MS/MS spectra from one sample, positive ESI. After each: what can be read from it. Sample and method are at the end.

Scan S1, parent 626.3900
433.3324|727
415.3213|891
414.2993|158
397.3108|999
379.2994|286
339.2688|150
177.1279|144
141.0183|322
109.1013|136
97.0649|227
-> Likely formula C33H52O10 ([M+NH4]+, ion C33H56NO10+). Class: Steroids and steroid derivatives. Confidence 0.91. Eluted at 248 s.
Peak assignments: 97.0649 C6H9O+ | 109.1013 C8H13+ | 141.0183 C6H5O4+ | 177.1279 C12H17O+ | 339.2688 C24H35O+ | 397.3108 C27H41O2+ | 414.2993 C26H40NO3+ | 415.3213 C27H43O3+ | 433.3324 C27H45O4+

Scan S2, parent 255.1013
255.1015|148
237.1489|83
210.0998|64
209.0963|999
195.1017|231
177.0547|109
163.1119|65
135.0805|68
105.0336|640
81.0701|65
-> [M+H]+ of C16H14O3. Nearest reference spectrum Ketoprofen, c1cccc(C(=O)c2cccc(C(C)C(=O)O)c2)c1; the fit is partial, so an isomer is as likely. Eluted at 262 s.
Peak assignments: 105.0336 C7H5O+ | 177.0547 C10H9O3+ | 209.0963 C15H13O+ | 255.1015 precursor

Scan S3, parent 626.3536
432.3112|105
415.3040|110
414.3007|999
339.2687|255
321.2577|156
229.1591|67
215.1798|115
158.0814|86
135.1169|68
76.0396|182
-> Likely formula C32H51NO11 ([M+H]+, ion C32H52NO11+). Confidence 0.97. Eluted at 234 s.
Possible structures for C32H51NO11 [M+H]+ (probability): 17% Glycochenodeoxycholic acid 3-glucuronide, CC(CCC(=O)NCC(=O)O)C1CCC2C3C(O)CC4CC(OC5OC(C(=O)O)C(O)C(O)C5O)CCC4(C)C3CCC12C | 12% CC(CCC(=O)NCC(=O)O)C1CCC2C3CCC4CC(OC5OC(C(=O)O)C(O)C(O)C5O)CCC4(C)C3CC(O)C12C (in silico) | 71% other
Peak assignments: 76.0396 C2H6NO2+ | 135.1169 C10H15+ | 158.0814 C7H12NO3+ | 215.1798 C16H23+ | 229.1591 C16H21O+ | 321.2577 C24H33+ | 339.2687 C24H35O+ | 414.3007 C26H40NO3+ | 432.3112 C26H42NO4+

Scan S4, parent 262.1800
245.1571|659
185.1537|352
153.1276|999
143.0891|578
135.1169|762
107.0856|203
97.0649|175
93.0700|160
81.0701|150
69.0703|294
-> Composition C16H24NO2+; not identified further. Confidence 0.94. Eluted at 239 s.
Peak assignments: 69.0703 C5H9+ | 81.0701 C6H9+ | 93.0700 C7H9+ | 97.0649 C6H9O+ | 107.0856 C8H11+ | 135.1169 C10H15+ | 153.1276 C10H17O+ | 185.1537 C11H21O2+

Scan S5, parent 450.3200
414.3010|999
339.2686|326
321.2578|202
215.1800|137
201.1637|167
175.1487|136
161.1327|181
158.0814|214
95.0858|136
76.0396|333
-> Putatively Glycoursodeoxycholic acid (C26H43NO5, [M+H]+): C1(O)CCC2(C)C(C1)CC(O)C1C2CCC2(C)C(C(C)CCC(=O)NCC(=O)O)CCC12 Isomers are not excluded. Eluted at 263 s.
Peak assignments: 76.0396 C2H6NO2+ | 95.0858 C7H11+ | 158.0814 C7H12NO3+ (*C(C)CCC(=O)NCC(=O)O) | 161.1327 C12H17+ | 175.1487 C13H19+ | 201.1637 C15H21+ | 215.1800 C16H23+ | 321.2578 C24H33+ | 339.2686 C24H35O+ | 414.3010 C26H40NO3+

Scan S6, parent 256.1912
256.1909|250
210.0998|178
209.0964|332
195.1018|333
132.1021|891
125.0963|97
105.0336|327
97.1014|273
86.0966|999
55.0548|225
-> Composition C14H26NO3+; not identified further. Confidence 1.00. Eluted at 259 s.
Peak assignments: 55.0548 C4H7+ | 86.0966 C5H12N+ | 97.1014 C7H13+ | 105.0336 C7H5O+ | 125.0963 C8H13O+ | 132.1021 C6H14NO2+ | 256.1909 precursor

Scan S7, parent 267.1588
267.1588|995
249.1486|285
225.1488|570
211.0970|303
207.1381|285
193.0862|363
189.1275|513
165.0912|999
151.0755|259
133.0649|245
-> Composition C15H23O4+; not identified further. Confidence 1.00. Eluted at 251 s.
Peak assignments: 133.0649 C9H9O+ | 151.0755 C9H11O2+ | 165.0912 C10H13O2+ | 189.1275 C13H17O+ | 193.0862 C11H13O3+ | 207.1381 C13H19O2+ | 211.0970 C11H15O4+ | 225.1488 C13H21O3+ | 249.1486 C15H21O3+ | 267.1588 precursor

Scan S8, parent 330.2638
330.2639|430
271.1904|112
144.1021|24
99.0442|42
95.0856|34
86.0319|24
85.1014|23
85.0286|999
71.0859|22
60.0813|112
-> [M+H]+ of CAR 11:0, C18H35NO4 (rule-based lipid annotation). Eluted at 255 s.
Peak assignments: 60.0813 C3H10N+ | 85.0286 C4H5O2+ | 99.0442 C5H7O2+ | 271.1904 C15H27O4+ | 330.2639 precursor

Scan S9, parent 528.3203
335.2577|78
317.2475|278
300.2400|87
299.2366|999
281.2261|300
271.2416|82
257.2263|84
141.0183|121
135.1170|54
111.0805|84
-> Likely formula C27H42O9 ([M+NH4]+, ion C27H46NO9+). Class: Steroids and steroid derivatives. Confidence 0.94. Eluted at 243 s.
Peak assignments: 111.0805 C7H11O+ | 135.1170 C10H15+ | 141.0183 C6H5O4+ | 257.2263 C19H29+ | 271.2416 C20H31+ | 281.2261 C21H29+ | 299.2366 C21H31O+ | 317.2475 C21H33O2+ | 335.2577 C21H35O3+

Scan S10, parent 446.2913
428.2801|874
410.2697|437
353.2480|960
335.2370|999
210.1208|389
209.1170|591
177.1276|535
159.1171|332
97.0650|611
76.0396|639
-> Likely formula C26H39NO5 ([M+H]+, ion C26H40NO5+). Confidence 0.71. Eluted at 238 s.
Peak assignments: 76.0396 C2H6NO2+ | 97.0650 C6H9O+ | 159.1171 C12H15+ | 177.1276 C12H17O+ | 209.1170 C12H17O3+ | 335.2370 C24H31O+ | 353.2480 C24H33O2+ | 410.2697 C26H36NO3+ | 428.2801 C26H38NO4+

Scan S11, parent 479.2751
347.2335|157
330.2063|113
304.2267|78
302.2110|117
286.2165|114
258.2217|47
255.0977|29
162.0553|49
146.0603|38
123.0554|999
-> Composition C25H39N2O7+; not identified further. Confidence 0.92. Eluted at 260 s.
Peak assignments: 123.0554 C6H7N2O+ | 162.0553 C9H8NO2+ | 258.2217 C18H28N+ | 286.2165 C19H28NO+ | 302.2110 C19H28NO2+ | 304.2267 C19H30NO2+ | 330.2063 C20H28NO3+ | 347.2335 C20H31N2O3+

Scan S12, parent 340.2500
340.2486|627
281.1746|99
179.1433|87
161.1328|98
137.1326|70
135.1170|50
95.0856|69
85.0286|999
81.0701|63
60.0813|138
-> Lipid: CAR 12:2 (C19H33NO4, [M+H]+). Double-bond position and branching are not determined. Eluted at 238 s.
Peak assignments: 60.0813 C3H10N+ | 81.0701 C6H9+ | 85.0286 C4H5O2+ | 95.0856 C7H11+ | 135.1170 C10H15+ | 137.1326 C10H17+ | 161.1328 C12H17+ | 179.1433 C12H19O+ | 281.1746 C16H25O4+ | 340.2486 precursor

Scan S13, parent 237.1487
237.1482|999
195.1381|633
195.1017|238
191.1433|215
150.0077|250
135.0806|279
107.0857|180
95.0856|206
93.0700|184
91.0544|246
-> Composition C14H21O3+; not identified further. Confidence 1.00. Eluted at 263 s.
Peak assignments: 91.0544 C7H7+ | 93.0700 C7H9+ | 95.0856 C7H11+ | 107.0857 C8H11+ | 135.0806 C9H11O+ | 191.1433 C13H19O+ | 195.1017 C11H15O3+ | 195.1381 C12H19O2+ | 237.1482 precursor

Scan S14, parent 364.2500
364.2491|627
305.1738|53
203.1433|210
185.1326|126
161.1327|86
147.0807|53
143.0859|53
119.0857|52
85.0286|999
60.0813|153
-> Level 3: CAR 14:4 | C21H33NO4 | [M+H]+. Double-bond position and branching are not determined. Eluted at 245 s.
Peak assignments: 60.0813 C3H10N+ | 85.0286 C4H5O2+ | 119.0857 C9H11+ | 143.0859 C11H11+ | 147.0807 C10H11O+ | 161.1327 C12H17+ | 185.1326 C14H17+ | 203.1433 C14H19O+ | 305.1738 C18H25O4+ | 364.2491 precursor

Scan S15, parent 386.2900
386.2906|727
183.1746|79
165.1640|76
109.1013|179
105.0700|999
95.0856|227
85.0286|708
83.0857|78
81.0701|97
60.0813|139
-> Level 3: CAR 14:1;O | C21H39NO5 | [M+H]+. Only the carbons, unsaturation and extra oxygens of the chain are known. Eluted at 265 s.
Peak assignments: 60.0813 C3H10N+ | 81.0701 C6H9+ | 83.0857 C6H11+ | 85.0286 C4H5O2+ | 95.0856 C7H11+ | 105.0700 C8H9+ | 109.1013 C8H13+ | 165.1640 C12H21+ | 183.1746 C12H23O+ | 386.2906 precursor

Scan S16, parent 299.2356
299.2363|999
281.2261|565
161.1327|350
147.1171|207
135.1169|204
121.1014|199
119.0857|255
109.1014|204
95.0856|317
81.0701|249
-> Composition C21H31O+; not identified further. Confidence 1.00. Eluted at 243 s.
Peak assignments: 81.0701 C6H9+ | 95.0856 C7H11+ | 109.1014 C8H13+ | 119.0857 C9H11+ | 121.1014 C9H13+ | 135.1169 C10H15+ | 147.1171 C11H15+ | 161.1327 C12H17+ | 281.2261 C21H29+ | 299.2363 precursor

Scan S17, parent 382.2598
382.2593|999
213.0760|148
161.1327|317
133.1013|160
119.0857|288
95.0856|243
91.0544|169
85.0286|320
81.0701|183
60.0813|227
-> Lipid: CAR 14:3;O (C21H35NO5, [M+H]+). The places of the oxygens and of any double bond are not determined. Eluted at 234 s.
Peak assignments: 60.0813 C3H10N+ | 81.0701 C6H9+ | 85.0286 C4H5O2+ | 91.0544 C7H7+ | 95.0856 C7H11+ | 119.0857 C9H11+ | 133.1013 C10H13+ | 161.1327 C12H17+ | 213.0760 C10H13O5+ | 382.2593 precursor

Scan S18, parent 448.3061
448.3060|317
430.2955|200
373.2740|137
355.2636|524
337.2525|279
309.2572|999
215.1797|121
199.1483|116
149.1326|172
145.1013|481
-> Composition C26H42NO5+; not identified further. Class: Steroids and steroid derivatives. Confidence 1.00. Eluted at 249 s.
Peak assignments: 145.1013 C11H13+ | 149.1326 C11H17+ | 199.1483 C15H19+ | 215.1797 C16H23+ | 309.2572 C23H33+ | 337.2525 C24H33O+ | 355.2636 C24H35O2+ | 373.2740 C24H37O3+ | 430.2955 C26H40NO4+ | 448.3060 precursor

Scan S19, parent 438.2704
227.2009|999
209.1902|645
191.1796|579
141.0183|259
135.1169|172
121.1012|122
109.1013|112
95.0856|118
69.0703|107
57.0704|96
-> Likely formula C20H36O9 ([M+NH4]+, ion C20H40NO9+). Confidence 0.99. Eluted at 247 s.
Peak assignments: 57.0704 C4H9+ | 69.0703 C5H9+ | 95.0856 C7H11+ | 109.1013 C8H13+ | 121.1012 C9H13+ | 135.1169 C10H15+ | 141.0183 C6H5O4+ | 191.1796 C14H23+ | 209.1902 C14H25O+ | 227.2009 C14H27O2+

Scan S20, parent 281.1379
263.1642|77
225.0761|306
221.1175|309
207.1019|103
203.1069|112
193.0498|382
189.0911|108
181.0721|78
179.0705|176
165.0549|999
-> Composition C15H21O5+; not identified further. Confidence 0.99. Eluted at 263 s.
Peak assignments: 165.0549 C9H9O3+ | 179.0705 C10H11O3+ | 189.0911 C12H13O2+ | 193.0498 C10H9O4+ | 203.1069 C13H15O2+ | 207.1019 C12H15O3+ | 221.1175 C13H17O3+ | 225.0761 C11H13O5+

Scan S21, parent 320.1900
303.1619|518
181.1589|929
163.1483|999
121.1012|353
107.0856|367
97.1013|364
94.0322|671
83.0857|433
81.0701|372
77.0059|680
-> Likely formula C15H29NO4S ([M+H]+, ion C15H30NO4S+). Confidence 0.93. Eluted at 241 s.
Possible structures for C15H29NO4S [M+H]+ (probability): 18% CCCCCCCCCC(CC(=O)O)SCC(N)C(=O)O (in silico) | 82% other
Peak assignments: 77.0059 C2H5OS+ | 81.0701 C6H9+ | 83.0857 C6H11+ | 94.0322 C2H8NOS+ | 97.1013 C7H13+ | 107.0856 C8H11+ | 121.1012 C9H13+ | 163.1483 C12H19+ | 181.1589 C12H21O+ | 303.1619 C15H27O4S+

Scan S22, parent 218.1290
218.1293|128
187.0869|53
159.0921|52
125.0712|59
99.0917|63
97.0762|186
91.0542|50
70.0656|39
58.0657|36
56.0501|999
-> Formula C12H15N3O, ion [M+H]+. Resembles Noramidopyrine (c1cccc(-n2c(=O)c(NC)c(C)n2C)c1) but not peak for peak; possibly an isomer. Eluted at 260 s.
Peak assignments: 56.0501 C3H6N+ | 58.0657 C3H8N+ | 70.0656 C4H8N+ | 97.0762 C5H9N2+ | 159.0921 C10H11N2+ | 218.1293 precursor

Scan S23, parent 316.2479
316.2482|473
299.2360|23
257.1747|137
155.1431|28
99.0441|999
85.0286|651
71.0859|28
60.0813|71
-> CAR 10:0, C17H33NO4, [M+H]+; acylcarnitine by its class-specific fragments. Eluted at 242 s.
Peak assignments: 60.0813 C3H10N+ | 85.0286 C4H5O2+ | 99.0441 C5H7O2+ | 257.1747 C14H25O4+ | 316.2482 precursor

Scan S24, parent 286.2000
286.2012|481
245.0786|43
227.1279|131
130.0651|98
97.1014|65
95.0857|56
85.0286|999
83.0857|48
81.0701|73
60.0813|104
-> Lipid: CAR 8:1 (C15H27NO4, [M+H]+). Double-bond position and branching are not determined. Eluted at 267 s.
Peak assignments: 60.0813 C3H10N+ | 81.0701 C6H9+ | 83.0857 C6H11+ | 85.0286 C4H5O2+ | 95.0857 C7H11+ | 97.1014 C7H13+ | 130.0651 C9H8N+ | 227.1279 C12H19O4+ | 286.2012 precursor

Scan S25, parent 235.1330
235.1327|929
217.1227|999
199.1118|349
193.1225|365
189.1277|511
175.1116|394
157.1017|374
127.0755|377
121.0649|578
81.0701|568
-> Composition C14H19O3+; not identified further. Confidence 1.00. Eluted at 240 s.
Peak assignments: 81.0701 C6H9+ | 121.0649 C8H9O+ | 127.0755 C7H11O2+ | 157.1017 C12H13+ | 175.1116 C12H15O+ | 189.1277 C13H17O+ | 193.1225 C12H17O2+ | 199.1118 C14H15O+ | 217.1227 C14H17O2+ | 235.1327 precursor

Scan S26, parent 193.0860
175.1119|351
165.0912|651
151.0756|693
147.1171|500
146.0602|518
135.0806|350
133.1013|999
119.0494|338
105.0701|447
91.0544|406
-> Composition C11H13O3+; not identified further. Confidence 1.00. Eluted at 260 s.
Peak assignments: 91.0544 C7H7+ | 105.0701 C8H9+ | 119.0494 C8H7O+ | 135.0806 C9H11O+ | 151.0756 C9H11O2+ | 165.0912 C10H13O2+

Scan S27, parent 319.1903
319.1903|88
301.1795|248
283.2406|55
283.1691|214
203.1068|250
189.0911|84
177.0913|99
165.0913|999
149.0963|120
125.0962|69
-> Composition C19H27O4+; not identified further. Confidence 1.00. Eluted at 257 s.
Peak assignments: 125.0962 C8H13O+ | 149.0963 C10H13O+ | 165.0913 C10H13O2+ | 177.0913 C11H13O2+ | 189.0911 C12H13O2+ | 203.1068 C13H15O2+ | 283.1691 C19H23O2+ | 301.1795 C19H25O3+ | 319.1903 precursor

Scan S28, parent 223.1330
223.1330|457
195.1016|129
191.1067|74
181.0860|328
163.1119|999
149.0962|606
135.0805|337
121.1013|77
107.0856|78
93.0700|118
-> Composition C13H19O3+; not identified further. Confidence 1.00. Eluted at 240 s.
Peak assignments: 93.0700 C7H9+ | 107.0856 C8H11+ | 121.1013 C9H13+ | 135.0805 C9H11O+ | 149.0962 C10H13O+ | 163.1119 C11H15O+ | 181.0860 C10H13O3+ | 191.1067 C12H15O2+ | 195.1016 C11H15O3+ | 223.1330 precursor

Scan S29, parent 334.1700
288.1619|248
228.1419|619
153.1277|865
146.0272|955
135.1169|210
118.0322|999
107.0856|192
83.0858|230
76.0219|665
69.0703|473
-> Likely formula C15H27NO5S ([M+H]+, ion C15H28NO5S+). Confidence 0.99. Eluted at 245 s.
Possible structures for C15H27NO5S [M+H]+ (probability): 11% CCCCCCCC(CC(=O)O)SCC(NC(C)=O)C(=O)O (in silico) | 4% CCCCCCCC(O)CC(=O)SCC(NC(C)=O)C(=O)O (in silico) | 85% other
Peak assignments: 69.0703 C5H9+ | 76.0219 C2H6NS+ | 83.0858 C6H11+ | 107.0856 C8H11+ | 118.0322 C4H8NOS+ | 135.1169 C10H15+ | 146.0272 C5H8NO2S+ | 153.1277 C10H17O+ | 228.1419 C12H22NOS+ | 288.1619 C14H26NO3S+

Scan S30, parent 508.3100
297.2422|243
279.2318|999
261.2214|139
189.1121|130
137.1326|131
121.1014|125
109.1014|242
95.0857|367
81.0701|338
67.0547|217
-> Likely formula C24H42O10 ([M+NH4]+, ion C24H46NO10+). Confidence 0.97. Eluted at 256 s.
Possible structures for C24H42O10 [M+NH4]+ (probability): 11% 12-Hydroxy-13-O-glucuronoside-octadec-9Z-enoate, CCCCCC(O)C(CC=CCCCCCCCC(=O)O)OC1OC(C(=O)O)C(O)C(O)C1O | 11% 12-O-Glucuronoside-13-hydroxyoctadec-9Z-enoate, CCCCCC(OC1OC(C(=O)O)C(O)C(O)C1O)C(O)CC=CCCCCCCCC(=O)O | 6% 9-Hydroxy-10-O-glucuronoside-12Z-octadecenoate, CCCCCC=CCC(OC1OC(C(=O)O)C(O)C(O)C1O)C(O)CCCCCCCC(=O)O | 4% 10-Hydroxy-octadec-12Z-enoate-9-glucuronide, CCCCCC=CCC(O)C(CCCCCCCC(=O)O)OC1OC(C(=O)O)C(O)C(O)C1O | 68% other
Peak assignments: 67.0547 C5H7+ | 81.0701 C6H9+ | 95.0857 C7H11+ | 109.1014 C8H13+ | 121.1014 C9H13+ | 137.1326 C10H17+ | 189.1121 C9H17O4+ | 261.2214 C18H29O+ | 279.2318 C18H31O2+ | 297.2422 C18H33O3+

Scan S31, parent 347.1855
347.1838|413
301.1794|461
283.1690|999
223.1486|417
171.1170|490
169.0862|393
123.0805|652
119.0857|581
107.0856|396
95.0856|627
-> Composition C20H27O5+; not identified further. Confidence 1.00. Eluted at 247 s.
Peak assignments: 95.0856 C7H11+ | 107.0856 C8H11+ | 119.0857 C9H11+ | 123.0805 C8H11O+ | 169.0862 C9H13O3+ | 171.1170 C13H15+ | 223.1486 C17H19+ | 283.1690 C19H23O2+ | 301.1794 C19H25O3+ | 347.1838 precursor

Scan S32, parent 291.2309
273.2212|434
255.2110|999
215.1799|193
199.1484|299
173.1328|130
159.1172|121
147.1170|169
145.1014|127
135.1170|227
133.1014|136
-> Composition C19H31O2+; not identified further. Confidence 1.00. Eluted at 237 s.
Peak assignments: 133.1014 C10H13+ | 135.1170 C10H15+ | 145.1014 C11H13+ | 147.1170 C11H15+ | 159.1172 C12H15+ | 173.1328 C13H17+ | 215.1799 C16H23+ | 255.2110 C19H27+ | 273.2212 C19H29O+

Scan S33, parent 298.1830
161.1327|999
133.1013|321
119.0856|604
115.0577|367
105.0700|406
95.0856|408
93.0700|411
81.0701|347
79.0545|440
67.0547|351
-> Best ion formula, uncertain: C16H28NO2S+. This ion alone may not settle the call. Confidence 0.56. Eluted at 238 s.
Peak assignments: 67.0547 C5H7+ | 79.0545 C6H7+ | 81.0701 C6H9+ | 93.0700 C7H9+ | 95.0856 C7H11+ | 105.0700 C8H9+ | 115.0577 C6H11S+ | 119.0856 C9H11+ | 133.1013 C10H13+ | 161.1327 C12H17+

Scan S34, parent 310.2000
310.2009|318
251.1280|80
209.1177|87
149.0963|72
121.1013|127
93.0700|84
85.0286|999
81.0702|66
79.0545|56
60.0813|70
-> [M+H]+ of CAR 10:3, C17H27NO4 (rule-based lipid annotation). Eluted at 235 s.
Peak assignments: 60.0813 C3H10N+ | 79.0545 C6H7+ | 81.0702 C6H9+ | 85.0286 C4H5O2+ | 93.0700 C7H9+ | 121.1013 C9H13+ | 149.0963 C10H13O+ | 209.1177 C12H17O3+ | 251.1280 C14H19O4+ | 310.2009 precursor

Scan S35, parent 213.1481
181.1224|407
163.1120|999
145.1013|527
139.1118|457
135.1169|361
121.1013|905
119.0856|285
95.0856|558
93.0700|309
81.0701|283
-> Likely formula C12H20O3 ([M+H]+, ion C12H21O3+). Confidence 0.87. Eluted at 250 s.
Peak assignments: 81.0701 C6H9+ | 93.0700 C7H9+ | 95.0856 C7H11+ | 119.0856 C9H11+ | 121.1013 C9H13+ | 135.1169 C10H15+ | 139.1118 C9H15O+ | 145.1013 C11H13+ | 163.1120 C11H15O+ | 181.1224 C11H17O2+

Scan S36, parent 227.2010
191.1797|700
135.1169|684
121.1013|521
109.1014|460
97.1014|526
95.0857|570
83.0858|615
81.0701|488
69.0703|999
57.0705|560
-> Composition C14H27O2+; not identified further. Confidence 1.00. Eluted at 246 s.
Peak assignments: 57.0705 C4H9+ | 69.0703 C5H9+ | 81.0701 C6H9+ | 83.0858 C6H11+ | 95.0857 C7H11+ | 97.1014 C7H13+ | 109.1014 C8H13+ | 121.1013 C9H13+ | 191.1797 C14H23+

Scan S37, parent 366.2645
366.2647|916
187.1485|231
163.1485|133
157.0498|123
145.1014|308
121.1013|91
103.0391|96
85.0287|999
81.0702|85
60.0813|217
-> [M+H]+ of CAR 14:3, C21H35NO4 (rule-based lipid annotation). Eluted at 259 s.
Peak assignments: 60.0813 C3H10N+ | 81.0702 C6H9+ | 85.0287 C4H5O2+ | 103.0391 C4H7O3+ | 121.1013 C9H13+ | 145.1014 C11H13+ | 157.0498 C7H9O4+ | 163.1485 C12H19+ | 187.1485 C14H19+ | 366.2647 precursor

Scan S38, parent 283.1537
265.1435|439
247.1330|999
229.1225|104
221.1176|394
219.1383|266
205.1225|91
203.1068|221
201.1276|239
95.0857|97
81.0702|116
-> Likely formula C15H22O5 ([M+H]+, ion C15H23O5+). Confidence 0.90. Eluted at 242 s.
Possible structures for C15H22O5 [M+H]+ (probability): 33% 3,4-dimethyl-5-carboxypropyl-2-furanpentanoic acid, Cc1c(CCCCC(=O)O)oc(CCCC(=O)O)c1C | 11% 3,4-dimethyl-5-carboxyethyl-2-furanhexanoic acid, Cc1c(CCCCCC(=O)O)oc(CCC(=O)O)c1C | 8% 6-[5-(4-carboxybutyl)furan-2-yl]hexanoic acid, O=C(O)CCCCCc1ccc(CCCCC(=O)O)o1 | 4% artemisinin, CC1CCC2C(C)C(=O)OC3OC4(C)CCC1C32OO4 | 44% other
Peak assignments: 81.0702 C6H9+ | 95.0857 C7H11+ | 201.1276 C14H17O+ | 203.1068 C13H15O2+ | 205.1225 C13H17O2+ | 219.1383 C14H19O2+ | 221.1176 C13H17O3+ | 229.1225 C15H17O2+ | 247.1330 C15H19O3+ | 265.1435 C15H21O4+

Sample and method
Organism: Homo sapiens
Instrument: Q Exactive
Run details: extract: methanol; method: C18 positive ESI, Q Exactive; material: urine; clinical group: healthy
Data set: Amerindians UrbanizationGradient
